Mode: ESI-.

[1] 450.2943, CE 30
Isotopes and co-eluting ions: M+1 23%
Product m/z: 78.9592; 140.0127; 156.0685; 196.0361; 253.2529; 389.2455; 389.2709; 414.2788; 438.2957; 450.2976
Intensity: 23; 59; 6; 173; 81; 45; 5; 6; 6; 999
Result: The ion is C22H45NO6P-. Class: Glycerophospholipids. (p = 1.00). RT = 3.0 min

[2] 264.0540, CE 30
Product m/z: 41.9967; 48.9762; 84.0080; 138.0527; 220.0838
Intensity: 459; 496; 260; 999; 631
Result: The ion is C9H14NO6S-. This ion alone may not settle the call. (p = 0.90). RT = 3.2 min

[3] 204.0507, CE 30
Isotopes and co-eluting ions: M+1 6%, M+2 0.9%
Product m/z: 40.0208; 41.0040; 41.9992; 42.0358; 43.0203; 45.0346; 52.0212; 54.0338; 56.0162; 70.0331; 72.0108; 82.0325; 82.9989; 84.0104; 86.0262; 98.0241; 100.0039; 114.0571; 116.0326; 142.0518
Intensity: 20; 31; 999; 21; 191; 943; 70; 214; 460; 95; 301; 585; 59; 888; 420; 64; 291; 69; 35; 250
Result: C7H10NO6-; most likely C7H11NO6 as [M-H]-. No structure assigned. Class: Carboxylic acids and derivatives. (p = 0.98). RT = 3.0 min.
Possible structures for C7H11NO6 [M-H]- (probability): 2-[(2-ethoxy-2-oxoacetyl)amino]-3-hydroxypropanoic acid, CCOC(=O)C(=O)NC(CO)C(=O)O 40% | none of these 60%

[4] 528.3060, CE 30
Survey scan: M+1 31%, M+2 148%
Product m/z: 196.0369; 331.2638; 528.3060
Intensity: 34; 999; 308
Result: lysophosphatidylethanolamine; LPE 22:4; C27H48NO7P; [M-H]-. The chain is known only by its carbons and double bonds. RT = 3.1 min

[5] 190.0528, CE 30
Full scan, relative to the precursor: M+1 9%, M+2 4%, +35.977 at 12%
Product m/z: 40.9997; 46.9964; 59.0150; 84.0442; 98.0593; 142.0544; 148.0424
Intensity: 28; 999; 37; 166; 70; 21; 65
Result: Fragments: 84.0442 C4H6NO-, 46.9964 CH3S-. Level 2: N-acetyl-dl-methionine | C7H13NO3S | [M-H]- | CSCCC(N=C(C)O)C(=O)O. RT = 3.1 min

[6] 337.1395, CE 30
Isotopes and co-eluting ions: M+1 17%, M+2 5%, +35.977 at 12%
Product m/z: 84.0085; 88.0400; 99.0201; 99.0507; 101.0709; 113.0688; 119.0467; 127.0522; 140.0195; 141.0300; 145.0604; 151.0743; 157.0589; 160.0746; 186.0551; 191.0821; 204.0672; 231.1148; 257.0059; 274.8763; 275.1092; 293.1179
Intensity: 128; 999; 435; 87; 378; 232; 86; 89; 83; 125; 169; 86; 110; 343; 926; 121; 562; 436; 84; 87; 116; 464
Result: C16H21N2O6-; most likely C16H22N2O6 as [M-H]-. No structure assigned. (p = 0.94). RT = 3.0 min.
Possible structures for C16H22N2O6 [M-H]- (probability): CC(NC(=O)C(NC(=O)C(O)Cc1ccccc1)C(C)O)C(=O)O (in silico) 19% | none of these 81%

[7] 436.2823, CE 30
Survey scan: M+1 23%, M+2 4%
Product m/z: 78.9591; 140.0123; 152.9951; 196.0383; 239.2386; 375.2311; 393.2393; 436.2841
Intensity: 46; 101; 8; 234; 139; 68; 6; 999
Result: The ion is C21H43NO6P-. Class: Glycerophospholipids. (p = 1.00). RT = 3.1 min

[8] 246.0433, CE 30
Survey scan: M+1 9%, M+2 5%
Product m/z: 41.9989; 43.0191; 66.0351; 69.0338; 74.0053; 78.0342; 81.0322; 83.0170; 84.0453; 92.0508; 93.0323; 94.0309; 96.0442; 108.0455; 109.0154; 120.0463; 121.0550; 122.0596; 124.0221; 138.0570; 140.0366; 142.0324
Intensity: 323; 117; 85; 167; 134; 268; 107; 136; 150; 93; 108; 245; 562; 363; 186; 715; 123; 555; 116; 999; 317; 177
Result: Assigned ions: 138.0570 C7H8NO2-, 122.0596 C7H8NO-, 120.0463 C7H6NO-, 108.0455 C6H6NO-, 96.0442 C5H6NO-, 41.9989 CNO-. C9H12NO5S-; most likely C9H13NO5S as [M-H]-. No structure assigned. (p = 0.98). RT = 3.2 min

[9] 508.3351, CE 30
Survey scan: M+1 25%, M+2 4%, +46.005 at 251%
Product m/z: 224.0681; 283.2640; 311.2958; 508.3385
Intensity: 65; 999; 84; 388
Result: C25H51NO7P-; most likely C25H52NO7P as [M-H]-. No structure assigned. Class: Glycerophospholipids. (p = 0.98). RT = 3.1 min.
Possible structures for C25H52NO7P [M-H]- (probability): CCCCCCCCCCCCCCCCCC(=O)OCC(O)COP(=O)(O)OCCN(C)C 47% | none of these 53%

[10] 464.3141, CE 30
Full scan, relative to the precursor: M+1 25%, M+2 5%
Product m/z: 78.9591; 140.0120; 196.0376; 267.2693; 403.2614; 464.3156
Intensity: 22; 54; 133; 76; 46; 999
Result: The ion is C23H47NO6P-. Class: Glycerophospholipids. (p = 1.00). RT = 3.0 min

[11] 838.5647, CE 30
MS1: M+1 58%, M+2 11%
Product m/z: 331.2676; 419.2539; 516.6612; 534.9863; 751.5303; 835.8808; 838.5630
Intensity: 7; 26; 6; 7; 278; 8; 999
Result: Lipid PS 40:4 (C46H82NO10P, [M-H]-); chains and positions are not fixed. (p = 0.99). RT = 3.0 min

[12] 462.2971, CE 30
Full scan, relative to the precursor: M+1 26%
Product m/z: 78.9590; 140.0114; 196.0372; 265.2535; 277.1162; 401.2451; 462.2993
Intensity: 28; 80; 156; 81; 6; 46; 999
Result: Fragment formulas: 401.2451 C21H38O5P-, 265.2535 C18H33O-, 196.0372 C5H11NO5P-, 140.0114 C2H7NO4P-, 78.9590 O3P-. The ion is C23H45NO6P-. Class: Glycerophospholipids. (p = 0.99). RT = 3.0 min

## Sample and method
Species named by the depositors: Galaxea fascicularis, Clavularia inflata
Acquired on: ABI Sciex 6600 TripleTOF
Preparation in this study: Frozen holobiont ground, extracted with methanol/acetonitrile/water (2:2:1), dried, reconstituted in acetonitrile/water; HILIC (BEH Amide) LC-MS/MS on TripleTOF 6600, IDA, positive and negative modes.
Material: whole coral holobiont
Treatment: control (27 °C)
Method: HILIC, negative mode
Time: 72 h
Sample: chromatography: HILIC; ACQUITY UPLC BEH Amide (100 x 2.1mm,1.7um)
Title: Lineage-Specific Thermal Tolerance Mechanisms in Stony and Soft Corals: Insights from Photophysiology and Metabolomics
